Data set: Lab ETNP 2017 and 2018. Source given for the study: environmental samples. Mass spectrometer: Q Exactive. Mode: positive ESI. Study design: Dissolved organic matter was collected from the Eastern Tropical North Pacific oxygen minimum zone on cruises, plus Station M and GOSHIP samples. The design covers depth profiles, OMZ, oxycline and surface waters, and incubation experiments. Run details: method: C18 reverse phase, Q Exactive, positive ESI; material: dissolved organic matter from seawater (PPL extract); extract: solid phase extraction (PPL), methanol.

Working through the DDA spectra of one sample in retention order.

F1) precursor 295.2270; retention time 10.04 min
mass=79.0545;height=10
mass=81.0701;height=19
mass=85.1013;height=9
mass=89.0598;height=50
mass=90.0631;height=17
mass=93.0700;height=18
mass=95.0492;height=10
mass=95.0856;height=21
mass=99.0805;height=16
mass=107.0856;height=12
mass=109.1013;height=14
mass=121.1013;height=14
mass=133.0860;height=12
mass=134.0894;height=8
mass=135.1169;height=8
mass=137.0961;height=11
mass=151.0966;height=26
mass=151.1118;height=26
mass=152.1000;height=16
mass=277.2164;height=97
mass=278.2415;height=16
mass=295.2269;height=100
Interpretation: Likely formula C18H30O3 ([M+H]+, ion C18H31O3+). Confidence 0.91.
Fragment ions: 295.2269 C18H31O3+ precursor | 277.2164 C18H29O2+ loss of H2O | 151.1118 C10H15O+ | 137.0961 C9H13O+ | 135.1169 C10H15+ | 121.1013 C9H13+ | 109.1013 C8H13+ | 107.0856 C8H11+ | 99.0805 C6H11O+ | 95.0856 C7H11+ | 95.0492 C6H7O+ | 93.0700 C7H9+ | 85.1013 C6H13+ | 81.0701 C6H9+ | 79.0545 C6H7+

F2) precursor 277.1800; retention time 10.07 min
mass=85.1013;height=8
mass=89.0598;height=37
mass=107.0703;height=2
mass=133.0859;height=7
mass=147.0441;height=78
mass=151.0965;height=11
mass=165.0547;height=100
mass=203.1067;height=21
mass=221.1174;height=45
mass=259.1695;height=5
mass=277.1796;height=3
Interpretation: Ion formula C17H25O3+; adduct and structure open. Confidence 1.00.
Fragment ions: 277.1796 C17H25O3+ precursor | 259.1695 C17H23O2+ loss of H2O | 221.1174 C13H17O3+ loss of C4H8 | 203.1067 C13H15O2+ loss of C4H10O | 165.0547 C9H9O3+ | 147.0441 C9H7O2+ | 85.1013 C6H13+

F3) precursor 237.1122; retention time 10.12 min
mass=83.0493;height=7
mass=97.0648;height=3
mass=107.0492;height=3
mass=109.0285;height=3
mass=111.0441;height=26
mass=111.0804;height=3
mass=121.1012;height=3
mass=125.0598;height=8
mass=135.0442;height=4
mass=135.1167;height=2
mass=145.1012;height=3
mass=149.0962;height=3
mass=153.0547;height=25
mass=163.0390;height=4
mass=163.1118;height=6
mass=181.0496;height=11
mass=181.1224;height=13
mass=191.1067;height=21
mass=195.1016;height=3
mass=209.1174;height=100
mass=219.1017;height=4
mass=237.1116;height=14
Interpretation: Ion formula C13H17O4+; adduct and structure open. Confidence 0.99.
Fragment ions: 237.1116 C13H17O4+ precursor | 219.1017 C13H15O3+ loss of H2O | 209.1174 C12H17O3+ loss of CO | 191.1067 C12H15O2+ loss of CH2O2 | 181.1224 C11H17O2+ loss of C2O2 | 181.0496 C9H9O4+ loss of C4H8 | 163.1118 C11H15O+ loss of C2H2O3 | 153.0547 C8H9O3+ loss of C5H8O | 125.0598 C7H9O2+ | 111.0441 C6H7O2+ | 83.0493 C5H7O+

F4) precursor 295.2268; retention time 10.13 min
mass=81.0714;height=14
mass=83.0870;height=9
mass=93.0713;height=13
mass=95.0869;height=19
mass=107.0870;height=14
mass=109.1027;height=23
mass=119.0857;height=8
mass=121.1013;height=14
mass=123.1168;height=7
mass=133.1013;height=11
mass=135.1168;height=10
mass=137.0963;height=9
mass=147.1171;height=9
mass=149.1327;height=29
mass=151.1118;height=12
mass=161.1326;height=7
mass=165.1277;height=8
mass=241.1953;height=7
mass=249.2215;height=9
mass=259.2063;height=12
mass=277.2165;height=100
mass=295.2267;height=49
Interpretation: Ion formula C18H31O3+; adduct and structure open. Confidence 1.00.
Fragment ions: 295.2267 C18H31O3+ precursor | 277.2165 C18H29O2+ loss of H2O | 259.2063 C18H27O+ loss of 2 H2O | 249.2215 C17H29O+ loss of CH2O2 | 241.1953 C18H25+ loss of 3 H2O | 165.1277 C11H17O+ | 161.1326 C12H17+ | 151.1118 C10H15O+ | 149.1327 C11H17+ | 147.1171 C11H15+ | 137.0963 C9H13O+ | 135.1168 C10H15+ | 133.1013 C10H13+ | 123.1168 C9H15+ | 121.1013 C9H13+ | 119.0857 C9H11+

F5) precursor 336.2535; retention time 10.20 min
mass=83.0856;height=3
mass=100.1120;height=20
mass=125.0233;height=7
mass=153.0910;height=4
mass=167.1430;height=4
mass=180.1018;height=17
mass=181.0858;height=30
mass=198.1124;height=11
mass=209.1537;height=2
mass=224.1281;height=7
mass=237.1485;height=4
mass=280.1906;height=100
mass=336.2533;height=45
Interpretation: Likely formula C20H33NO3 ([M+H]+, ion C20H34NO3+). Confidence 0.97.
Fragment ions: 336.2533 C20H34NO3+ precursor | 280.1906 C16H26NO3+ loss of C4H8 | 224.1281 C12H18NO3+ | 198.1124 C10H16NO3+ | 181.0858 C10H13O3+ | 180.1018 C10H14NO2+ | 167.1430 C11H19O+ | 153.0910 C9H13O2+ | 125.0233 C6H5O3+ | 100.1120 C6H14N+

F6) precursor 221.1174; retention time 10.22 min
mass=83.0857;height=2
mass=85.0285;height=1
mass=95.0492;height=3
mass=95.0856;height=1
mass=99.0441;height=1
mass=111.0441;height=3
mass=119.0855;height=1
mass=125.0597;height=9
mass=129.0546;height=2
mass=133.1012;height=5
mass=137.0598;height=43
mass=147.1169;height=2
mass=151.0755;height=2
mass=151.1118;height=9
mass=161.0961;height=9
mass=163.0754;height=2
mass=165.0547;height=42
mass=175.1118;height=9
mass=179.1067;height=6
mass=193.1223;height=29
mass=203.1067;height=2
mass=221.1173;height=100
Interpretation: Ion formula C13H17O3+; adduct and structure open. Confidence 1.00.
Fragment ions: 221.1173 C13H17O3+ precursor | 203.1067 C13H15O2+ loss of H2O | 193.1223 C12H17O2+ loss of CO | 179.1067 C11H15O2+ loss of C2H2O | 175.1118 C12H15O+ loss of CH2O2 | 165.0547 C9H9O3+ loss of C4H8 | 163.0754 C10H11O2+ loss of C3H6O | 161.0961 C11H13O+ loss of C2H4O2 | 151.1118 C10H15O+ loss of C3H2O2 | 151.0755 C9H11O2+ loss of C4H6O | 147.1169 C11H15+ loss of C2H2O3 | 137.0598 C8H9O2+ loss of C5H8O | 133.1012 C10H13+ loss of C3H4O3 | 129.0546 C6H9O3+ loss of C7H8 | 125.0597 C7H9O2+ loss of C6H8O | 111.0441 C6H7O2+ | 95.0492 C6H7O+ | 83.0857 C6H11+

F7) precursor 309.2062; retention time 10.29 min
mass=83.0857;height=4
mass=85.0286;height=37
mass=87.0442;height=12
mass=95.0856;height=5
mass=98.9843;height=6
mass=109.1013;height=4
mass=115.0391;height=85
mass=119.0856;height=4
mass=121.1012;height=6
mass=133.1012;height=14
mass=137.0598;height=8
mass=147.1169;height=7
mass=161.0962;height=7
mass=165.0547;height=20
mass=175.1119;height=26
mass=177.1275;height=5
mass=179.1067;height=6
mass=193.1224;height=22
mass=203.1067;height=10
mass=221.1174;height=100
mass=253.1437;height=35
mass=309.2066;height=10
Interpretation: Likely formula C18H28O4 ([M+H]+, ion C18H29O4+). Confidence 0.82.
Fragment ions: 309.2066 C18H29O4+ precursor | 253.1437 C14H21O4+ loss of C4H8 | 221.1174 C13H17O3+ loss of C5H12O | 193.1224 C12H17O2+ | 179.1067 C11H15O2+ | 177.1275 C12H17O+ | 175.1119 C12H15O+ | 165.0547 C9H9O3+ | 161.0962 C11H13O+ | 147.1169 C11H15+ | 137.0598 C8H9O2+ | 133.1012 C10H13+ | 121.1012 C9H13+ | 119.0856 C9H11+ | 115.0391 C5H7O3+ | 109.1013 C8H13+ | 95.0856 C7H11+ | 87.0442 C4H7O2+ | 85.0286 C4H5O2+

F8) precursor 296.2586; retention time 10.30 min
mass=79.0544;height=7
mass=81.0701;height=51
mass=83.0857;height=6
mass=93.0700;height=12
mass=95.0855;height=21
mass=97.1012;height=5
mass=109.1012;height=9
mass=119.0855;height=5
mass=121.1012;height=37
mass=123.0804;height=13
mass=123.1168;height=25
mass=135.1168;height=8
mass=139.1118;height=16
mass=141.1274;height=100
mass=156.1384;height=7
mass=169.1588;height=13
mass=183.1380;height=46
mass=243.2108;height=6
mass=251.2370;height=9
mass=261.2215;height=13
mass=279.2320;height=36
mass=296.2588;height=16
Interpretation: Ion formula C18H34NO2+; adduct and structure open. Confidence 1.00.
Fragment ions: 296.2588 C18H34NO2+ precursor | 279.2320 C18H31O2+ loss of NH3 | 261.2215 C18H29O+ loss of H2O + NH3 | 251.2370 C17H31O+ loss of CH3NO | 243.2108 C18H27+ loss of 2 H2O + NH3 | 183.1380 C11H19O2+ | 169.1588 C11H21O+ | 156.1384 C9H18NO+ | 141.1274 C9H17O+ | 139.1118 C9H15O+ | 135.1168 C10H15+ | 123.1168 C9H15+ | 123.0804 C8H11O+ | 121.1012 C9H13+ | 119.0855 C9H11+ | 109.1012 C8H13+ | 97.1012 C7H13+ | 95.0855 C7H11+ | 93.0700 C7H9+ | 83.0857 C6H11+ | 81.0701 C6H9+ | 79.0544 C6H7+

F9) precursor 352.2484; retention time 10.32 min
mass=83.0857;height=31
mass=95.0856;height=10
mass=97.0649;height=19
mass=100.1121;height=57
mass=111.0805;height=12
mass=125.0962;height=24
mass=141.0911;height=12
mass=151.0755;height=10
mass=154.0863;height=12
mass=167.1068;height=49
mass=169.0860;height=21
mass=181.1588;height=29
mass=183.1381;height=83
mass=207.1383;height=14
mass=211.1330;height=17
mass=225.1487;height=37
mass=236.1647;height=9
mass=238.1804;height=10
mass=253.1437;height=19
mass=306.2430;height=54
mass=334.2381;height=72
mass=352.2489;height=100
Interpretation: Ion formula C20H34NO4+; adduct and structure open. Confidence 1.00.
Fragment ions: 352.2489 C20H34NO4+ precursor | 334.2381 C20H32NO3+ loss of H2O | 306.2430 C19H32NO2+ loss of CH2O2 | 253.1437 C14H21O4+ loss of C6H13N | 238.1804 C14H24NO2+ | 236.1647 C14H22NO2+ | 225.1487 C13H21O3+ | 211.1330 C12H19O3+ | 207.1383 C13H19O2+ | 183.1381 C11H19O2+ | 181.1588 C12H21O+ | 169.0860 C9H13O3+ | 167.1068 C10H15O2+ | 154.0863 C8H12NO2+ | 151.0755 C9H11O2+ | 141.0911 C8H13O2+ | 125.0962 C8H13O+ | 111.0805 C7H11O+ | 100.1121 C6H14N+ | 97.0649 C6H9O+ | 95.0856 C7H11+ | 83.0857 C6H11+

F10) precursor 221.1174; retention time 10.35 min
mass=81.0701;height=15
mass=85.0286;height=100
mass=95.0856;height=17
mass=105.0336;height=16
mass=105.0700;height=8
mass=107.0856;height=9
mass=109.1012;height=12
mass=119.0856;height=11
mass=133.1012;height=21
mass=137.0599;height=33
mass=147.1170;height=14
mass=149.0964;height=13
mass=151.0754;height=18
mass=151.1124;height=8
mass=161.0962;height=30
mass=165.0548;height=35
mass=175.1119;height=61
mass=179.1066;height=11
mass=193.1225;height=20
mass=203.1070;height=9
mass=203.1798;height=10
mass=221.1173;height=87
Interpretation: Ion formula C13H17O3+; adduct and structure open. Confidence 1.00.
Fragment ions: 221.1173 C13H17O3+ precursor | 203.1070 C13H15O2+ loss of H2O | 193.1225 C12H17O2+ loss of CO | 179.1066 C11H15O2+ loss of C2H2O | 175.1119 C12H15O+ loss of CH2O2 | 165.0548 C9H9O3+ loss of C4H8 | 161.0962 C11H13O+ loss of C2H4O2 | 151.1124 C10H15O+ loss of C3H2O2 | 151.0754 C9H11O2+ loss of C4H6O | 149.0964 C10H13O+ loss of C3H4O2 | 147.1170 C11H15+ loss of C2H2O3 | 137.0599 C8H9O2+ loss of C5H8O | 133.1012 C10H13+ loss of C3H4O3 | 119.0856 C9H11+ | 109.1012 C8H13+ | 107.0856 C8H11+ | 105.0700 C8H9+ | 105.0336 C7H5O+ | 95.0856 C7H11+ | 85.0286 C4H5O2+ | 81.0701 C6H9+

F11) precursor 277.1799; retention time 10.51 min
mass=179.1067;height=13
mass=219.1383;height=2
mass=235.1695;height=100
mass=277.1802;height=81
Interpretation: Ion formula C17H25O3+; adduct and structure open. Confidence 0.99.
Fragment ions: 277.1802 C17H25O3+ precursor | 235.1695 C15H23O2+ loss of C2H2O | 179.1067 C11H15O2+ loss of C6H10O

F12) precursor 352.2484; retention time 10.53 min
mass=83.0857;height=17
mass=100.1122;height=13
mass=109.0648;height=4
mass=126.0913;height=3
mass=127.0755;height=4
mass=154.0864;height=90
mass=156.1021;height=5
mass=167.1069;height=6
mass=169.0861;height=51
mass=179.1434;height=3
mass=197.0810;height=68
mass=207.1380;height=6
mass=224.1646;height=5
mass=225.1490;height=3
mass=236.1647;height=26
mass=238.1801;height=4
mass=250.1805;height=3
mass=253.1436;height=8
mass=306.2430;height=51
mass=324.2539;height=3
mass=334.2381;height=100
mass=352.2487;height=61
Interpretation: Likely formula C20H33NO4 ([M+H]+, ion C20H34NO4+). Confidence 0.85.
Fragment ions: 352.2487 C20H34NO4+ precursor | 334.2381 C20H32NO3+ loss of H2O | 306.2430 C19H32NO2+ loss of CH2O2 | 253.1436 C14H21O4+ loss of C6H13N | 236.1647 C14H22NO2+ | 224.1646 C13H22NO2+ | 207.1380 C13H19O2+ | 197.0810 C10H13O4+ | 169.0861 C9H13O3+ | 167.1069 C10H15O2+ | 156.1021 C8H14NO2+ | 154.0864 C8H12NO2+ | 109.0648 C7H9O+ | 100.1122 C6H14N+ | 83.0857 C6H11+

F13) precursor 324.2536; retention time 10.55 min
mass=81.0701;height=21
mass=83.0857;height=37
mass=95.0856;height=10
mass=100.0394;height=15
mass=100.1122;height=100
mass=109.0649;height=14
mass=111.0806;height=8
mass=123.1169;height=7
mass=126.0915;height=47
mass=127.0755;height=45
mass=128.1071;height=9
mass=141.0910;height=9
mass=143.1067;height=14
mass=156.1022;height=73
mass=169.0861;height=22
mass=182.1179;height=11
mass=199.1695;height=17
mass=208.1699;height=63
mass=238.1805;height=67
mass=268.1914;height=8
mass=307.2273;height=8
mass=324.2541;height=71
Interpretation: Likely formula C19H33NO3 ([M+H]+, ion C19H34NO3+). Confidence 0.91.
Fragment ions: 324.2541 C19H34NO3+ precursor | 307.2273 C19H31O3+ loss of NH3 | 268.1914 C15H26NO3+ loss of C4H8 | 238.1805 C14H24NO2+ loss of C5H10O | 208.1699 C13H22NO+ | 199.1695 C12H23O2+ | 182.1179 C10H16NO2+ | 169.0861 C9H13O3+ | 156.1022 C8H14NO2+ | 143.1067 C8H15O2+ | 141.0910 C8H13O2+ | 128.1071 C7H14NO+ | 127.0755 C7H11O2+ | 126.0915 C7H12NO+ | 123.1169 C9H15+ | 111.0806 C7H11O+ | 109.0649 C7H9O+ | 100.1122 C6H14N+ | 100.0394 C4H6NO2+ | 95.0856 C7H11+ | 83.0857 C6H11+ | 81.0701 C6H9+

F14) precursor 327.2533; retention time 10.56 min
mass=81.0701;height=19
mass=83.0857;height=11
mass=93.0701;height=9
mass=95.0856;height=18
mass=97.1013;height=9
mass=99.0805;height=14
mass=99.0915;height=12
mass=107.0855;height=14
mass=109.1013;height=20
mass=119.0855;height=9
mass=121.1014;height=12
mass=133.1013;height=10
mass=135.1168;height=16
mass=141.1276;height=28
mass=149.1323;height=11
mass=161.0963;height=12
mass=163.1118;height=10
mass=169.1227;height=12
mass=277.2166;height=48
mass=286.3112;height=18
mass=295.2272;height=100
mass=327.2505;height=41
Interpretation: Likely formula C19H34O4 ([M+H]+, ion C19H35O4+). Likely class: Fatty Acyls. Confidence 0.97.
Fragment ions: 327.2505 C19H35O4+ precursor | 295.2272 C18H31O3+ loss of CH4O | 277.2166 C18H29O2+ loss of CH6O2 | 169.1227 C10H17O2+ | 163.1118 C11H15O+ | 161.0963 C11H13O+ | 149.1323 C11H17+ | 141.1276 C9H17O+ | 135.1168 C10H15+ | 133.1013 C10H13+ | 121.1014 C9H13+ | 119.0855 C9H11+ | 109.1013 C8H13+ | 107.0855 C8H11+ | 99.0805 C6H11O+ | 97.1013 C7H13+ | 95.0856 C7H11+ | 93.0701 C7H9+ | 83.0857 C6H11+ | 81.0701 C6H9+
Possible structures for C19H34O4 [M+H]+ (probability): CCCCCC(=O)CCCC(=O)CCCCCCCC(=O)OC (in silico), p=0.09 | methyl 9,12-dioxooctadecanoate, CCCCCCC(=O)CCC(=O)CCCCCCCC(=O)OC, p=0.07 | other, p=0.84

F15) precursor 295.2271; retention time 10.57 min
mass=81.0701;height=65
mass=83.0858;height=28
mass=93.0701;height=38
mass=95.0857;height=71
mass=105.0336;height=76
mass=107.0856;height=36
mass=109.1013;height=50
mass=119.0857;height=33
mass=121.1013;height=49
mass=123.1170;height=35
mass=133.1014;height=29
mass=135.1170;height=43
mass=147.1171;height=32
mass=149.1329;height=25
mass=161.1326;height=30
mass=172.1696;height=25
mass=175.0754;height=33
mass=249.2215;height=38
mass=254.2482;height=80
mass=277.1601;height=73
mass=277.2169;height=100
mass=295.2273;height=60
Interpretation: Ion formula C18H31O3+; adduct and structure open. Confidence 1.00.
Fragment ions: 295.2273 C18H31O3+ precursor | 277.2169 C18H29O2+ loss of H2O | 249.2215 C17H29O+ loss of CH2O2 | 161.1326 C12H17+ | 149.1329 C11H17+ | 147.1171 C11H15+ | 135.1170 C10H15+ | 133.1014 C10H13+ | 123.1170 C9H15+ | 121.1013 C9H13+ | 119.0857 C9H11+ | 109.1013 C8H13+ | 107.0856 C8H11+ | 105.0336 C7H5O+ | 95.0857 C7H11+ | 93.0701 C7H9+ | 83.0858 C6H11+ | 81.0701 C6H9+

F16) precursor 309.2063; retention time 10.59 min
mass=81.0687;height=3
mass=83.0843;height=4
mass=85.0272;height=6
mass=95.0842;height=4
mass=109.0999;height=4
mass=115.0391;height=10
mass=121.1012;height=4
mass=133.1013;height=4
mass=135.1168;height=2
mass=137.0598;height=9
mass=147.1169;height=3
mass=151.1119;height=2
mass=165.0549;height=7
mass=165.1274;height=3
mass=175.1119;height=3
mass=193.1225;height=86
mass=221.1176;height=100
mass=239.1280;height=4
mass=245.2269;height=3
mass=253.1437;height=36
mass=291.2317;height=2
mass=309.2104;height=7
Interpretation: Likely formula C18H28O4 ([M+H]+, ion C18H29O4+). Confidence 0.96.
Fragment ions: 253.1437 C14H21O4+ loss of C4H8 | 221.1176 C13H17O3+ loss of C5H12O | 193.1225 C12H17O2+ | 165.0549 C9H9O3+ | 137.0598 C8H9O2+ | 115.0391 C5H7O3+

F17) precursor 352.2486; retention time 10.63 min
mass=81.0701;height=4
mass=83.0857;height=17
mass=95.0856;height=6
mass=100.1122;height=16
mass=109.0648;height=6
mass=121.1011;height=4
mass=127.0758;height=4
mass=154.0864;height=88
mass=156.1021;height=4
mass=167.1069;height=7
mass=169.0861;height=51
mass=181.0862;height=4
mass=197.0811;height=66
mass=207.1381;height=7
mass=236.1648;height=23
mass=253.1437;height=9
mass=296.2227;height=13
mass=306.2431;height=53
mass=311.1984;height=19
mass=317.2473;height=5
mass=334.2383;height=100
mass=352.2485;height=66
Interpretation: Ion formula C20H34NO4+; adduct and structure open. Confidence 1.00.
Fragment ions: 352.2485 C20H34NO4+ precursor | 334.2383 C20H32NO3+ loss of H2O | 306.2431 C19H32NO2+ loss of CH2O2 | 296.2227 C17H30NO3+ loss of C3H4O | 253.1437 C14H21O4+ loss of C6H13N | 236.1648 C14H22NO2+ | 207.1381 C13H19O2+ | 197.0811 C10H13O4+ | 181.0862 C10H13O3+ | 169.0861 C9H13O3+ | 167.1069 C10H15O2+ | 156.1021 C8H14NO2+ | 154.0864 C8H12NO2+ | 109.0648 C7H9O+ | 100.1122 C6H14N+ | 95.0856 C7H11+ | 83.0857 C6H11+ | 81.0701 C6H9+

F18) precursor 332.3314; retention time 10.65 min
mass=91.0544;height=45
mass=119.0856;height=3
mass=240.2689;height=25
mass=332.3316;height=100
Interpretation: Ion formula C23H42N+; adduct and structure open. Likely class: Benzene and substituted derivatives. Confidence 1.00.
Fragment ions: 332.3316 C23H42N+ precursor | 240.2689 C16H34N+ loss of C7H8 | 119.0856 C9H11+ | 91.0544 C7H7+

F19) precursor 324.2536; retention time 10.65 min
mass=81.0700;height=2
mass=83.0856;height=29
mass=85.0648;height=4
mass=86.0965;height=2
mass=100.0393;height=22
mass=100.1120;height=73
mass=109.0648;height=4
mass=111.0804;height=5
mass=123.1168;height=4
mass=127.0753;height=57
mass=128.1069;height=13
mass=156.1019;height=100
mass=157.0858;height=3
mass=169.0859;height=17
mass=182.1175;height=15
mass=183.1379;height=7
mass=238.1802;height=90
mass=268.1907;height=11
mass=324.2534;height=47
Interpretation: Likely formula C19H33NO3 ([M+H]+, ion C19H34NO3+). Confidence 0.95.
Fragment ions: 324.2534 C19H34NO3+ precursor | 268.1907 C15H26NO3+ loss of C4H8 | 238.1802 C14H24NO2+ loss of C5H10O | 183.1379 C11H19O2+ | 182.1175 C10H16NO2+ | 169.0859 C9H13O3+ | 156.1019 C8H14NO2+ | 128.1069 C7H14NO+ | 127.0753 C7H11O2+ | 111.0804 C7H11O+ | 100.1120 C6H14N+ | 100.0393 C4H6NO2+ | 85.0648 C5H9O+ | 83.0856 C6H11+

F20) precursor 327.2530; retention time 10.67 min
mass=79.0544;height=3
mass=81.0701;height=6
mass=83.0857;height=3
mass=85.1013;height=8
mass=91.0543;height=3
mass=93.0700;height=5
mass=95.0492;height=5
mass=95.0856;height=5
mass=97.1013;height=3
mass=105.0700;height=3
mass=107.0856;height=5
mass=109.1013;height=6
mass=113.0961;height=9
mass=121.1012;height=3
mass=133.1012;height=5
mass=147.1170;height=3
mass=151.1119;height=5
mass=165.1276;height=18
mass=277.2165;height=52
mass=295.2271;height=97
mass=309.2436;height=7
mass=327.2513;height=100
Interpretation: Not annotated.

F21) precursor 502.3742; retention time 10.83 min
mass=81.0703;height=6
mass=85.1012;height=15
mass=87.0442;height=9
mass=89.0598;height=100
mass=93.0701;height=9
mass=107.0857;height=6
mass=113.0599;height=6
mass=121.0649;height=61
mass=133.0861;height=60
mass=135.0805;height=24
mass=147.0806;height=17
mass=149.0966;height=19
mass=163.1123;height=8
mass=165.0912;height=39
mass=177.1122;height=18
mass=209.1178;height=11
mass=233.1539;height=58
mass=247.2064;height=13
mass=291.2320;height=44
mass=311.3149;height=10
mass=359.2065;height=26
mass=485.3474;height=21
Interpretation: Ion formula C27H52NO7+; adduct and structure open. Likely class: Benzene and substituted derivatives. Confidence 1.00.
Fragment ions: 485.3474 C27H49O7+ loss of NH3 | 359.2065 C18H31O7+ | 247.2064 C17H27O+ | 233.1539 C15H21O2+ | 209.1178 C12H17O3+ | 165.0912 C10H13O2+ | 163.1123 C11H15O+ | 149.0966 C10H13O+ | 147.0806 C10H11O+ | 135.0805 C9H11O+ | 121.0649 C8H9O+ | 113.0599 C6H9O2+ | 107.0857 C8H11+ | 93.0701 C7H9+ | 87.0442 C4H7O2+ | 85.1012 C6H13+ | 81.0703 C6H9+

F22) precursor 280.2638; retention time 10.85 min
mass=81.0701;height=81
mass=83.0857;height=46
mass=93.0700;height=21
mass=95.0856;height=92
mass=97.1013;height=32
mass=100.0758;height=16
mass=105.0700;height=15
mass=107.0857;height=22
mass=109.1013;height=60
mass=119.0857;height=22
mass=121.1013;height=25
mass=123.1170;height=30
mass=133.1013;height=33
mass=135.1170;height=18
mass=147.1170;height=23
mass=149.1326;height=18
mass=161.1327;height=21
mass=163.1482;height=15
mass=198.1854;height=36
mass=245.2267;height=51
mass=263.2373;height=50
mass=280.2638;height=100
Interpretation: Ion formula C18H34NO+; adduct and structure open. Likely class: Fatty Acyls. Confidence 0.99.
Fragment ions: 280.2638 C18H34NO+ precursor | 263.2373 C18H31O+ loss of NH3 | 245.2267 C18H29+ loss of H2O + NH3 | 198.1854 C12H24NO+ loss of C6H10 | 163.1482 C12H19+ | 149.1326 C11H17+ | 147.1170 C11H15+ | 135.1170 C10H15+ | 133.1013 C10H13+ | 123.1170 C9H15+ | 121.1013 C9H13+ | 119.0857 C9H11+ | 109.1013 C8H13+ | 107.0857 C8H11+ | 105.0700 C8H9+ | 100.0758 C5H10NO+ | 97.1013 C7H13+ | 95.0856 C7H11+ | 93.0700 C7H9+ | 83.0857 C6H11+ | 81.0701 C6H9+

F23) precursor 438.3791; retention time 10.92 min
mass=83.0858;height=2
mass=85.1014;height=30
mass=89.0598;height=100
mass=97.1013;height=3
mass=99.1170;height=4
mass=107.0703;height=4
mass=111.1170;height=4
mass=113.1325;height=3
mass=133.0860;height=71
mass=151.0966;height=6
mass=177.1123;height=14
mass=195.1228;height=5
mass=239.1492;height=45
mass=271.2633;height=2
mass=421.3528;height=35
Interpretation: Likely formula C23H48O6 ([M+NH4]+, ion C23H52NO6+). Likely class: Organooxygen compounds. Confidence 0.99.
Fragment ions: 421.3528 C23H49O6+ loss of NH3 | 239.1492 C10H23O6+ | 195.1228 C8H19O5+ | 151.0966 C6H15O4+ | 85.1014 C6H13+
Possible structures for C23H48O6 [M+NH4]+ (probability): 2-[2-[2-[2-(2-tridecoxyethoxy)ethoxy]ethoxy]ethoxy]ethanol, CCCCCCCCCCCCCOCCOCCOCCOCCOCCO, p=0.30 | other, p=0.70

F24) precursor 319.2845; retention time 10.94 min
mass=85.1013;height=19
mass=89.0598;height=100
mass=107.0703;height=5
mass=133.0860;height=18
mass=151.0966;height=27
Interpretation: [M+H]+, C18H38O4, CCCCCCCCCCCCOCCOCCOCCO, Triethylene Glycol Monododecyl Ether [level 2] Chain, branch and double-bond positions are not determined.
Fragment ions: 151.0966 C6H15O4+ | 107.0703 C4H11O3+ | 85.1013 C6H13+

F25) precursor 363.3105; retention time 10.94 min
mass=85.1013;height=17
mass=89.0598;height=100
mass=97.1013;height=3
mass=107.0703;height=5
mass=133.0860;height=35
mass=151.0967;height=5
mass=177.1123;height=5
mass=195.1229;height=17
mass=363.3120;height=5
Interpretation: Ion formula C20H43O5+; adduct and structure open. Likely class: Organooxygen compounds. Confidence 1.00.
Fragment ions: 363.3120 C20H43O5+ precursor | 195.1229 C8H19O5+ | 151.0967 C6H15O4+ | 107.0703 C4H11O3+ | 85.1013 C6H13+
